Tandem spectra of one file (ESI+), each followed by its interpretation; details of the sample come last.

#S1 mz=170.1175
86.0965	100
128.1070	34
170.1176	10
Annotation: Composition C9H16NO2+; not identified further. Possibly formed in the source. Elutes at 7.1 min.
Peak formulas, by exact mass: 86.0965 C5H12N+ (loss of C4H4O2) | 128.1070 C7H14NO+ (loss of C2H2O) | 170.1176 C9H16NO2+ (precursor)

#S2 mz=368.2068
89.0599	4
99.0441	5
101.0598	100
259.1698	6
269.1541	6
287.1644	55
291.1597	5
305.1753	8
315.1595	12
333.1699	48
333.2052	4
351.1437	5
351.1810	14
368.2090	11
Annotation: Ion C19H30NO6+, likely [M+NH4]+ of C19H26O6; structure open. Elutes at 7.2 min.
Peak formulas, by exact mass: 89.0599 C4H9O2+ | 99.0441 C5H7O2+ | 101.0598 C5H9O2+ | 259.1698 C17H23O2+ (loss of C2H7NO4) | 269.1541 C18H21O2+ (loss of CH9NO4) | 287.1644 C18H23O3+ (loss of CH7NO3) | 291.1597 C17H23O4+ (loss of C2H7NO2) | 305.1753 C18H25O4+ (loss of CH5NO2) | 315.1595 C19H23O4+ (loss of 2 H2O + NH3) | 333.1699 C19H25O5+ (loss of H2O + NH3) | 351.1810 C19H27O6+ (loss of NH3) | 368.2090 C19H30NO6+ (precursor)

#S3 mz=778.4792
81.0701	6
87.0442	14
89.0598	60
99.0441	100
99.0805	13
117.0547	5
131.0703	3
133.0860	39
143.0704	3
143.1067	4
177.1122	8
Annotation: Ion C35H72NO17+, likely [M+NH4]+ of C35H68O17; structure open. Elutes at 7.1 min.
Peak formulas, by exact mass: 81.0701 C6H9+ | 87.0442 C4H7O2+ | 89.0598 C4H9O2+ | 99.0441 C5H7O2+ | 99.0805 C6H11O+ | 117.0547 C5H9O3+ | 133.0860 C6H13O3+ | 143.1067 C8H15O2+ | 177.1122 C8H17O4+
Ranked candidates for C35H68O17 [M+NH4]+: C#CCOCCOCCOCCOCCOCCOCCOCCOCCOCCOCCOCCOCCOCCOCCOCCOCCO: 0.16 | other: 0.84

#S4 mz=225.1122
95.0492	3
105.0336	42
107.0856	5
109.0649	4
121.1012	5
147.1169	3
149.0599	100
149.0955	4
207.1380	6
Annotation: Ion C12H17O4+, likely [M+H]+ of C12H16O4; structure open. Class: Benzene and substituted derivatives. Elutes at 7.6 min.
Peak formulas, by exact mass: 105.0336 C7H5O+ (loss of C5H12O3) | 107.0856 C8H11+ (loss of C4H6O4) | 121.1012 C9H13+ (loss of C3H4O4) | 149.0599 C9H9O2+ (loss of C3H8O2)
Ranked candidates for C12H16O4 [M+H]+: 2-(2-methoxyethoxy)ethyl benzoate, COCCOCCOC(=O)c1ccccc1: 0.48 | other: 0.52

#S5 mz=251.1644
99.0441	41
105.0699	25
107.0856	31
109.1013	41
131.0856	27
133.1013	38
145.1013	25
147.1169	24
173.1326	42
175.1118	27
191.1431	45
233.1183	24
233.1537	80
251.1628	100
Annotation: Ion C15H23O3+, likely [M+H]+ of C15H22O3; structure open. Elutes at 7.2 min.
Peak formulas, by exact mass: 99.0441 C5H7O2+ (loss of C10H16O) | 105.0699 C8H9+ (loss of C7H14O3) | 107.0856 C8H11+ (loss of C7H12O3) | 109.1013 C8H13+ (loss of C7H10O3) | 131.0856 C10H11+ (loss of C5H12O3) | 133.1013 C10H13+ (loss of C5H10O3) | 145.1013 C11H13+ (loss of C4H10O3) | 147.1169 C11H15+ (loss of C4H8O3) | 173.1326 C13H17+ (loss of C2H6O3) | 175.1118 C12H15O+ (loss of C3H8O2) | 191.1431 C13H19O+ (loss of C2H4O2) | 233.1537 C15H21O2+ (loss of H2O) | 251.1628 C15H23O3+ (precursor)

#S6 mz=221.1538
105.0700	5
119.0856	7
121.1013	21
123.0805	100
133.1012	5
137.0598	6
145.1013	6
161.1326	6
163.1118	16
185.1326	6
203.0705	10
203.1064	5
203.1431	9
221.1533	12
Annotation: Composition C14H21O2+; not identified further. Elutes at 7.3 min.
Peak formulas, by exact mass: 105.0700 C8H9+ (loss of C6H12O2) | 119.0856 C9H11+ (loss of C5H10O2) | 121.1013 C9H13+ (loss of C5H8O2) | 123.0805 C8H11O+ (loss of C6H10O) | 133.1012 C10H13+ (loss of C4H8O2) | 137.0598 C8H9O2+ (loss of C6H12) | 145.1013 C11H13+ (loss of C3H8O2) | 161.1326 C12H17+ (loss of C2H4O2) | 163.1118 C11H15O+ (loss of C3H6O) | 185.1326 C14H17+ (loss of 2 H2O) | 203.1431 C14H19O+ (loss of H2O) | 221.1533 C14H21O2+ (precursor)

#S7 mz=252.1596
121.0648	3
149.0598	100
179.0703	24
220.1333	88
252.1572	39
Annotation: Ion C14H22NO3+, likely [M+H]+ of C14H21NO3; structure open. Class: Benzene and substituted derivatives. Elutes at 7.3 min.
Peak formulas, by exact mass: 149.0598 C9H9O2+ (loss of C5H13NO) | 179.0703 C10H11O3+ (loss of C4H11N) | 220.1333 C13H18NO2+ (loss of CH4O) | 252.1572 C14H22NO3+ (precursor)
Ranked candidates for C14H21NO3 [M+H]+: CCN(CC)C(=O)c1cccc(C(OC)OC)c1 (in silico): 0.14 | N,N-diethyl-4-methoxy-3-(methoxymethyl)benzamide, CCN(CC)C(=O)c1ccc(OC)c(COC)c1: 0.04 | other: 0.82

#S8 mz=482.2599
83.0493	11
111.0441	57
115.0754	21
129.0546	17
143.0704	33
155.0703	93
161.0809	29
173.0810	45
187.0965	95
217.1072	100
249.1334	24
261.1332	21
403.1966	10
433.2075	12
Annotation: Ion C21H40NO11+, likely [M+NH4]+ of C21H36O11; structure open. Elutes at 7.3 min.
Peak formulas, by exact mass: 83.0493 C5H7O+ | 111.0441 C6H7O2+ | 115.0754 C6H11O2+ | 129.0546 C6H9O3+ | 143.0704 C7H11O3+ | 155.0703 C8H11O3+ | 161.0809 C7H13O4+ | 173.0810 C8H13O4+ | 187.0965 C9H15O4+ | 217.1072 C10H17O5+ | 249.1334 C11H21O6+ | 261.1332 C12H21O6+ | 403.1966 C19H31O9+ (loss of C2H9NO2) | 433.2075 C20H33O10+ (loss of CH7NO)

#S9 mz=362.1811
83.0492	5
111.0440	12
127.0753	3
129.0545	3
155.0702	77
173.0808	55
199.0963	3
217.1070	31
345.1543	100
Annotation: Composition C16H28NO8+; not identified further. Class: Carboxylic acids and derivatives. Elutes at 7.6 min.
Peak formulas, by exact mass: 83.0492 C5H7O+ | 111.0440 C6H7O2+ | 155.0702 C8H11O3+ | 173.0808 C8H13O4+ (loss of C8H15NO4) | 217.1070 C10H17O5+ (loss of C6H11NO3) | 345.1543 C16H25O8+ (loss of NH3)

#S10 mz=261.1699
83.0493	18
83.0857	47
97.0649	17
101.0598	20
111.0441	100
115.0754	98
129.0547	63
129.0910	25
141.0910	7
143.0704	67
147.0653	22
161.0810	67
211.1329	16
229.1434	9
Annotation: Ion C13H25O5+, likely [M+H]+ of C13H24O5; structure open. Elutes at 7.3 min.
Peak formulas, by exact mass: 83.0493 C5H7O+ (loss of C8H18O4) | 83.0857 C6H11+ (loss of C7H14O5) | 97.0649 C6H9O+ (loss of C7H16O4) | 101.0598 C5H9O2+ (loss of C8H16O3) | 111.0441 C6H7O2+ (loss of C7H18O3) | 115.0754 C6H11O2+ (loss of C7H14O3) | 129.0547 C6H9O3+ (loss of C7H16O2) | 129.0910 C7H13O2+ (loss of C6H12O3) | 141.0910 C8H13O2+ (loss of C5H12O3) | 143.0704 C7H11O3+ (loss of C6H14O2) | 147.0653 C6H11O4+ (loss of C7H14O) | 161.0810 C7H13O4+ (loss of C6H12O) | 211.1329 C12H19O3+ (loss of CH6O2) | 229.1434 C12H21O4+ (loss of CH4O)
Ranked candidates for C13H24O5 [M+H]+: 6-O-(6-hydroxyhexyl) 1-O-methyl hexanedioate, COC(=O)CCCCC(=O)OCCCCCCO: 0.10 | other: 0.90

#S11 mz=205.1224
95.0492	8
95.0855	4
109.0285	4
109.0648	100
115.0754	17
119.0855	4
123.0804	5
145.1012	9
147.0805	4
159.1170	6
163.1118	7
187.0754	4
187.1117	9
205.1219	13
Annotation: Composition C13H17O2+; not identified further. Elutes at 7.2 min.
Peak formulas, by exact mass: 95.0492 C6H7O+ (loss of C7H10O) | 95.0855 C7H11+ (loss of C6H6O2) | 109.0285 C6H5O2+ (loss of C7H12) | 109.0648 C7H9O+ (loss of C6H8O) | 115.0754 C6H11O2+ (loss of C7H6) | 123.0804 C8H11O+ (loss of C5H6O) | 145.1012 C11H13+ (loss of C2H4O2) | 159.1170 C12H15+ (loss of CH2O2) | 163.1118 C11H15O+ (loss of C2H2O) | 187.1117 C13H15O+ (loss of H2O) | 205.1219 C13H17O2+ (precursor)

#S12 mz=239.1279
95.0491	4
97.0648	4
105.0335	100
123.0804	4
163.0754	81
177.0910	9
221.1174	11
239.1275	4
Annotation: Ion C13H19O4+, likely [M+H]+ of C13H18O4; structure open. Class: Benzene and substituted derivatives. Elutes at 7.5 min.
Peak formulas, by exact mass: 105.0335 C7H5O+ (loss of C6H14O3) | 123.0804 C8H11O+ (loss of C5H8O3) | 163.0754 C10H11O2+ (loss of C3H8O2) | 177.0910 C11H13O2+ (loss of C2H6O2) | 221.1174 C13H17O3+ (loss of H2O) | 239.1275 C13H19O4+ (precursor)

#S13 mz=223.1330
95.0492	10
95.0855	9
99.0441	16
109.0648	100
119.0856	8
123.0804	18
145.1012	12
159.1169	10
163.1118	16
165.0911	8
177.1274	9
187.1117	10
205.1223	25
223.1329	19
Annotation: Composition C13H19O3+; not identified further. Elutes at 7.2 min.
Peak formulas, by exact mass: 95.0492 C6H7O+ (loss of C7H12O2) | 95.0855 C7H11+ (loss of C6H8O3) | 99.0441 C5H7O2+ (loss of C8H12O) | 109.0648 C7H9O+ (loss of C6H10O2) | 119.0856 C9H11+ (loss of C4H8O3) | 123.0804 C8H11O+ (loss of C5H8O2) | 145.1012 C11H13+ (loss of C2H6O3) | 159.1169 C12H15+ (loss of CH2O2 + H2O) | 163.1118 C11H15O+ (loss of C2H4O2) | 165.0911 C10H13O2+ (loss of C3H6O) | 177.1274 C12H17O+ (loss of CH2O2) | 187.1117 C13H15O+ (loss of 2 H2O) | 205.1223 C13H17O2+ (loss of H2O) | 223.1329 C13H19O3+ (precursor)

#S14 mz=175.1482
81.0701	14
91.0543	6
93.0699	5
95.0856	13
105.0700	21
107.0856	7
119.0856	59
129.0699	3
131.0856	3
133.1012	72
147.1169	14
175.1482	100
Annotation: Composition C13H19+; not identified further. Elutes at 7.1 min.
Peak formulas, by exact mass: 81.0701 C6H9+ (loss of C7H10) | 91.0543 C7H7+ (loss of C6H12) | 93.0699 C7H9+ (loss of C6H10) | 95.0856 C7H11+ (loss of C6H8) | 105.0700 C8H9+ (loss of C5H10) | 107.0856 C8H11+ (loss of C5H8) | 119.0856 C9H11+ (loss of C4H8) | 131.0856 C10H11+ (loss of C3H8) | 133.1012 C10H13+ (loss of C3H6) | 147.1169 C11H15+ (loss of C2H4) | 175.1482 C13H19+ (precursor)
Ranked candidates for C13H20O [M+H-H2O]+: 2,5,5-trimethyl-1,3,6,7-tetrahydronaphthalen-2-ol, CC1(O)CC=C2C(=CCCC2(C)C)C1: 0.12 | CC1=CC2=CC(O)CC(C)(C)C2CC1 (in silico): 0.03 | other: 0.85

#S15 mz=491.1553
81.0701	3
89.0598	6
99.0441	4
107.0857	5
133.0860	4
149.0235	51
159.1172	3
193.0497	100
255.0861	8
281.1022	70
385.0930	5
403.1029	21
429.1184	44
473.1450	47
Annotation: Composition C24H27O11+; not identified further. Class: Carboxylic acids and derivatives. Elutes at 7.6 min.
Peak formulas, by exact mass: 89.0598 C4H9O2+ | 99.0441 C5H7O2+ | 107.0857 C8H11+ | 149.0235 C8H5O3+ | 193.0497 C10H9O4+ | 255.0861 C12H15O6+ | 281.1022 C14H17O6+ | 385.0930 C20H17O8+ (loss of C4H10O3) | 403.1029 C20H19O9+ (loss of C4H8O2) | 429.1184 C22H21O9+ (loss of C2H6O2) | 473.1450 C24H25O10+ (loss of H2O)

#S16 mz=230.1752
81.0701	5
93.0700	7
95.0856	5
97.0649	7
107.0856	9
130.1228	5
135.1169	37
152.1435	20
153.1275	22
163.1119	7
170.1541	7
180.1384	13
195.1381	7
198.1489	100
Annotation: Ion C12H24NO3+, likely [M+H]+ of C12H23NO3; structure open. Class: Fatty Acyls. Elutes at 7.5 min.
Peak formulas, by exact mass: 81.0701 C6H9+ (loss of C6H15NO3) | 93.0700 C7H9+ (loss of C5H15NO3) | 95.0856 C7H11+ (loss of C5H13NO3) | 97.0649 C6H9O+ (loss of C6H15NO2) | 107.0856 C8H11+ (loss of C4H13NO3) | 130.1228 C7H16NO+ (loss of C5H8O2) | 135.1169 C10H15+ (loss of C2H9NO3) | 152.1435 C10H18N+ (loss of C2H6O3) | 153.1275 C10H17O+ (loss of C2H7NO2) | 163.1119 C11H15O+ (loss of CH9NO2) | 170.1541 C10H20NO+ (loss of C2H4O2) | 180.1384 C11H18NO+ (loss of CH6O2) | 195.1381 C12H19O2+ (loss of H2O + NH3) | 198.1489 C11H20NO2+ (loss of CH4O)

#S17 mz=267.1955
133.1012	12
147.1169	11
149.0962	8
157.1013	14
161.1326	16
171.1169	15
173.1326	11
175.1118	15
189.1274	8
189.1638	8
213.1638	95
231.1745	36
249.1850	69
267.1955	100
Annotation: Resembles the [M+H-H2O]+ spectrum of aphidicolin (CC1(CO)C(O)CCC2(C)C1CCC1CC3CC12CCC3(O)CO, m/z 321.2424); the precursor differs by -C4H6. That gives C16H27O3+. The scaffold is a hypothesis. Elutes at 7.5 min.
Peak formulas, by exact mass: 133.1012 C10H13+ (loss of C6H14O3) | 147.1169 C11H15+ (loss of C5H12O3) | 149.0962 C10H13O+ (loss of C6H14O2) | 161.1326 C12H17+ (loss of C4H10O3) | 171.1169 C13H15+ (loss of C3H12O3) | 173.1326 C13H17+ (loss of C3H10O3) | 189.1274 C13H17O+ (loss of C3H10O2) | 213.1638 C16H21+ (loss of 3 H2O) | 231.1745 C16H23O+ (loss of 2 H2O) | 249.1850 C16H25O2+ (loss of H2O) | 267.1955 C16H27O3+ (precursor)

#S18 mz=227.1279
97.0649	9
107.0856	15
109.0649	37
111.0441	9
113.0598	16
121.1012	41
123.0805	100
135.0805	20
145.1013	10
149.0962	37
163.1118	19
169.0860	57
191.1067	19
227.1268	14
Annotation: Composition C12H19O4+; not identified further. Elutes at 7.4 min.
Peak formulas, by exact mass: 97.0649 C6H9O+ (loss of C6H10O3) | 107.0856 C8H11+ (loss of C4H8O4) | 109.0649 C7H9O+ (loss of C5H10O3) | 111.0441 C6H7O2+ (loss of C6H12O2) | 113.0598 C6H9O2+ (loss of C6H10O2) | 121.1012 C9H13+ (loss of C3H6O4) | 123.0805 C8H11O+ (loss of C4H8O3) | 135.0805 C9H11O+ (loss of C3H8O3) | 145.1013 C11H13+ (loss of CH6O4) | 149.0962 C10H13O+ (loss of C2H6O3) | 163.1118 C11H15O+ (loss of CH2O2 + H2O) | 169.0860 C9H13O3+ (loss of C3H6O) | 191.1067 C12H15O2+ (loss of 2 H2O) | 227.1268 C12H19O4+ (precursor)

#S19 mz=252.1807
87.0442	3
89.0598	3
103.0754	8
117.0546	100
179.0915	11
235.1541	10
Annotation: Composition C11H26NO5+; not identified further. Class: Carboxylic acids and derivatives. Elutes at 7.2 min.
Peak formulas, by exact mass: 103.0754 C5H11O2+ (loss of C6H15NO3) | 117.0546 C5H9O3+ (loss of C6H17NO2) | 179.0915 C7H15O5+ (loss of C4H11N) | 235.1541 C11H23O5+ (loss of NH3)

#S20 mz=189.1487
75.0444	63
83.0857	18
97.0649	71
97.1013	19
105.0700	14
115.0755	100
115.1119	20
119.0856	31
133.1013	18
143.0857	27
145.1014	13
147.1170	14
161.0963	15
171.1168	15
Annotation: Ion C10H21O3+, likely [M+H]+ of C10H20O3; structure open. Elutes at 7.5 min.
Peak formulas, by exact mass: 75.0444 C3H7O2+ (loss of C7H14O) | 83.0857 C6H11+ (loss of C4H10O3) | 97.0649 C6H9O+ (loss of C4H12O2) | 97.1013 C7H13+ (loss of C3H8O3) | 105.0700 C8H9+ (loss of C2H12O3) | 115.0755 C6H11O2+ (loss of C4H10O) | 115.1119 C7H15O+ (loss of C3H6O2) | 119.0856 C9H11+ (loss of CH10O3)

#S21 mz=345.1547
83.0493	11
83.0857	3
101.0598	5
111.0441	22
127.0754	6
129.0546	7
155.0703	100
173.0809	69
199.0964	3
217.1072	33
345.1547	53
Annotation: Composition C16H25O8+; not identified further. Elutes at 7.6 min.
Peak formulas, by exact mass: 83.0493 C5H7O+ | 101.0598 C5H9O2+ | 111.0441 C6H7O2+ | 127.0754 C7H11O2+ | 129.0546 C6H9O3+ | 155.0703 C8H11O3+ (loss of C8H14O5) | 173.0809 C8H13O4+ (loss of C8H12O4) | 217.1072 C10H17O5+ (loss of C6H8O3) | 345.1547 C16H25O8+ (precursor)

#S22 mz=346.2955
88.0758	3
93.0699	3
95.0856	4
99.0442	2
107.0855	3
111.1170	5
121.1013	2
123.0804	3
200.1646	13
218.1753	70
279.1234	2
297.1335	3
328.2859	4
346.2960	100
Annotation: Ion formula probably C19H40NO4+. Elutes at 7.2 min.
Peak formulas, by exact mass: 88.0758 C4H10NO+ | 95.0856 C7H11+ | 107.0855 C8H11+ | 111.1170 C8H15+ | 123.0804 C8H11O+ | 200.1646 C11H22NO2+ (loss of C8H18O2) | 218.1753 C11H24NO3+ (loss of C8H16O) | 346.2960 C19H40NO4+ (precursor)

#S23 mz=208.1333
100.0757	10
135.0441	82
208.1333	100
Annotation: Composition C12H18NO2+; not identified further. Class: Benzene and substituted derivatives. Elutes at 7.5 min.
Peak formulas, by exact mass: 100.0757 C5H10NO+ (loss of C7H8O) | 135.0441 C8H7O2+ (loss of C4H11N) | 208.1333 C12H18NO2+ (precursor)

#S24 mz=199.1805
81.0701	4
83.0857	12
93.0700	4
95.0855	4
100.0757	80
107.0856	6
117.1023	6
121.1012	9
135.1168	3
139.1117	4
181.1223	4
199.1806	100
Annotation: Ion C11H23N2O+, likely [M+H]+ of C11H22N2O; structure open. Elutes at 7.6 min.
Peak formulas, by exact mass: 81.0701 C6H9+ (loss of C5H14N2O) | 83.0857 C6H11+ (loss of C5H12N2O) | 93.0700 C7H9+ (loss of C4H14N2O) | 95.0855 C7H11+ (loss of C4H12N2O) | 100.0757 C5H10NO+ (loss of C6H13N) | 107.0856 C8H11+ (loss of C3H12N2O) | 117.1023 C5H13N2O+ (loss of C6H10) | 121.1012 C9H13+ (loss of C2H10N2O) | 139.1117 C9H15O+ (loss of C2H8N2) | 199.1806 C11H23N2O+ (precursor)

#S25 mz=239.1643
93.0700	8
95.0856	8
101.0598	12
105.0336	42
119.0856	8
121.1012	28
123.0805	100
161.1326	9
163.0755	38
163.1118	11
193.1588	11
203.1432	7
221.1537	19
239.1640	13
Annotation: Composition C14H23O3+; not identified further. Elutes at 7.3 min.
Peak formulas, by exact mass: 93.0700 C7H9+ (loss of C7H14O3) | 95.0856 C7H11+ (loss of C7H12O3) | 101.0598 C5H9O2+ (loss of C9H14O) | 105.0336 C7H5O+ (loss of C7H18O2) | 119.0856 C9H11+ (loss of C5H12O3) | 121.1012 C9H13+ (loss of C5H10O3) | 123.0805 C8H11O+ (loss of C6H12O2) | 161.1326 C12H17+ (loss of C2H6O3) | 163.1118 C11H15O+ (loss of C3H8O2) | 193.1588 C13H21O+ (loss of CH2O2) | 203.1432 C14H19O+ (loss of 2 H2O) | 221.1537 C14H21O2+ (loss of H2O) | 239.1640 C14H23O3+ (precursor)

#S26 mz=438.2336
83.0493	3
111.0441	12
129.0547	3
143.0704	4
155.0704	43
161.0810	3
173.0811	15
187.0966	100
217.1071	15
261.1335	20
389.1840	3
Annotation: Ion C19H36NO10+, likely [M+NH4]+ of C19H32O10; structure open. Class: Carboxylic acids and derivatives. Elutes at 7.3 min.
Peak formulas, by exact mass: 111.0441 C6H7O2+ | 155.0704 C8H11O3+ | 173.0811 C8H13O4+ | 187.0966 C9H15O4+ | 217.1071 C10H17O5+ | 261.1335 C12H21O6+ (loss of C7H15NO4)

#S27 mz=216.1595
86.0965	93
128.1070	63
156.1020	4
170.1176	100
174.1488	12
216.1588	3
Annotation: Best structure, with high confidence: Ethyl 3-(N-butylacetamido)propionate, CCCCN(CCC(=O)OCC)C(C)=O (C11H21NO3, [M+H]+). Class: Carboxylic acids and derivatives. Elutes at 7.1 min.
Peak formulas, by exact mass: 86.0965 C5H12N+ (loss of C6H10O3) | 128.1070 C7H14NO+ (piece *CN(CCCC)C(C)=O) | 156.1020 C8H14NO2+ (loss of C3H8O) | 170.1176 C9H16NO2+ (loss of C2H6O) | 174.1488 C9H20NO2+ (loss of C2H2O) | 216.1588 C11H22NO3+ (precursor)
Ranked candidates for C11H21NO3 [M+H]+: Ethyl 3-(N-butylacetamido)propionate, CCCCN(CCC(=O)OCC)C(C)=O: 0.96 | other: 0.04

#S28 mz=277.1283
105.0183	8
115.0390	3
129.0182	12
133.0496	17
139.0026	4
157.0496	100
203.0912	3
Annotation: C12H20O7, seen as [M+H]+. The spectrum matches Triethyl citrate, CCOC(=O)CC(O)(CC(=O)OCC)C(=O)OCC (MSI level 2). Stereochemistry is not determined. Compound class: Organic acids and derivatives > Carboxylic acids and derivatives. Elutes at 7.4 min.
Peak formulas, by exact mass: 105.0183 C3H5O4+ (loss of C9H16O3) | 115.0390 C5H7O3+ (loss of C7H14O4) | 129.0182 C5H5O4+ (loss of C7H16O3) | 133.0496 C5H9O4+ (loss of C7H12O3) | 157.0496 C7H9O4+ (loss of C5H12O3) | 203.0912 C9H15O5+ (loss of C3H6O2)

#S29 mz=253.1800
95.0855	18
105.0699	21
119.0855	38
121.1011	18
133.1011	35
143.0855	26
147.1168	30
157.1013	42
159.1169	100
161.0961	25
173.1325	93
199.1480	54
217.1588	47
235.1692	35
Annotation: Ion C15H25O3+, likely [M+H]+ of C15H24O3; structure open. Elutes at 7.5 min.
Peak formulas, by exact mass: 95.0855 C7H11+ (loss of C8H14O3) | 105.0699 C8H9+ (loss of C7H16O3) | 119.0855 C9H11+ (loss of C6H14O3) | 121.1011 C9H13+ (loss of C6H12O3) | 133.1011 C10H13+ (loss of C5H12O3) | 147.1168 C11H15+ (loss of C4H10O3) | 157.1013 C12H13+ (loss of C3H12O3) | 159.1169 C12H15+ (loss of C3H10O3) | 173.1325 C13H17+ (loss of C2H8O3) | 199.1480 C15H19+ (loss of 3 H2O) | 217.1588 C15H21O+ (loss of 2 H2O) | 235.1692 C15H23O2+ (loss of H2O)

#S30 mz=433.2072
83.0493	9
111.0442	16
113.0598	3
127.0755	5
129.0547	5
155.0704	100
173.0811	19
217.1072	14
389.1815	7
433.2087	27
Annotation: Composition C20H33O10+; not identified further. Class: Carboxylic acids and derivatives. Elutes at 7.6 min.
Peak formulas, by exact mass: 83.0493 C5H7O+ | 111.0442 C6H7O2+ | 127.0755 C7H11O2+ | 129.0547 C6H9O3+ | 155.0704 C8H11O3+ | 173.0811 C8H13O4+ | 217.1072 C10H17O5+ | 389.1815 C18H29O9+ (loss of C2H4O) | 433.2087 C20H33O10+ (precursor)

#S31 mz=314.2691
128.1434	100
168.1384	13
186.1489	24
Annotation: Composition C18H36NO3+; not identified further. Elutes at 7.5 min.
Peak formulas, by exact mass: 128.1434 C8H18N+ (loss of C10H18O3) | 168.1384 C10H18NO+ (loss of C8H18O2) | 186.1489 C10H20NO2+ (loss of C8H16O)

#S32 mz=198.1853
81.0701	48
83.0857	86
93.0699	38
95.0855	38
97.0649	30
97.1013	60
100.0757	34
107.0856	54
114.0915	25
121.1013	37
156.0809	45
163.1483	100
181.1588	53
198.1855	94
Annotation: Composition C12H24NO+; not identified further. Elutes at 7.5 min.
Peak formulas, by exact mass: 81.0701 C6H9+ (loss of C6H15NO) | 83.0857 C6H11+ (loss of C6H13NO) | 93.0699 C7H9+ (loss of C5H15NO) | 95.0855 C7H11+ (loss of C5H13NO) | 97.0649 C6H9O+ (loss of C6H15N) | 97.1013 C7H13+ (loss of C5H11NO) | 100.0757 C5H10NO+ (loss of C7H14) | 107.0856 C8H11+ (loss of C4H13NO) | 114.0915 C6H12NO+ (loss of C6H12) | 121.1013 C9H13+ (loss of C3H11NO) | 163.1483 C12H19+ (loss of H2O + NH3) | 181.1588 C12H21O+ (loss of NH3) | 198.1855 C12H24NO+ (precursor)

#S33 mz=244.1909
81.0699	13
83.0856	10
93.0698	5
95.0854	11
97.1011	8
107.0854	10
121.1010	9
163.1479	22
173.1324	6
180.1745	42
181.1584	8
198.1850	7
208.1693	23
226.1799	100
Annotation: Ion C13H26NO3+, likely [M+H]+ of C13H25NO3; structure open. Class: Fatty Acyls. Elutes at 7.4 min.
Peak formulas, by exact mass: 81.0699 C6H9+ (loss of C7H17NO3) | 83.0856 C6H11+ (loss of C7H15NO3) | 93.0698 C7H9+ (loss of C6H17NO3) | 95.0854 C7H11+ (loss of C6H15NO3) | 97.1011 C7H13+ (loss of C6H13NO3) | 107.0854 C8H11+ (loss of C5H15NO3) | 121.1010 C9H13+ (loss of C4H13NO3) | 163.1479 C12H19+ (loss of CH7NO3) | 173.1324 C13H17+ (loss of H9NO3) | 180.1745 C12H22N+ (loss of CH2O2 + H2O) | 181.1584 C12H21O+ (loss of CH5NO2) | 198.1850 C12H24NO+ (loss of CH2O2) | 208.1693 C13H22NO+ (loss of 2 H2O) | 226.1799 C13H24NO2+ (loss of H2O)
Ranked candidates for C13H25NO3 [M+H]+: 13-amino-13-oxotridecanoic acid, NC(=O)CCCCCCCCCCCC(=O)O (in silico): 0.21 | other: 0.79

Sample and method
Source given for the study: environmental samples
MS platform: Q Exactive
Study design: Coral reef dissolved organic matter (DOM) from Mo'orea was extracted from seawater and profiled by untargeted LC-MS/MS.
Material: seawater DOM (PPL extract)
Setting: coral reef, Mo'orea
Method: Q Exactive LC-MS/MS, PPL extract
Title: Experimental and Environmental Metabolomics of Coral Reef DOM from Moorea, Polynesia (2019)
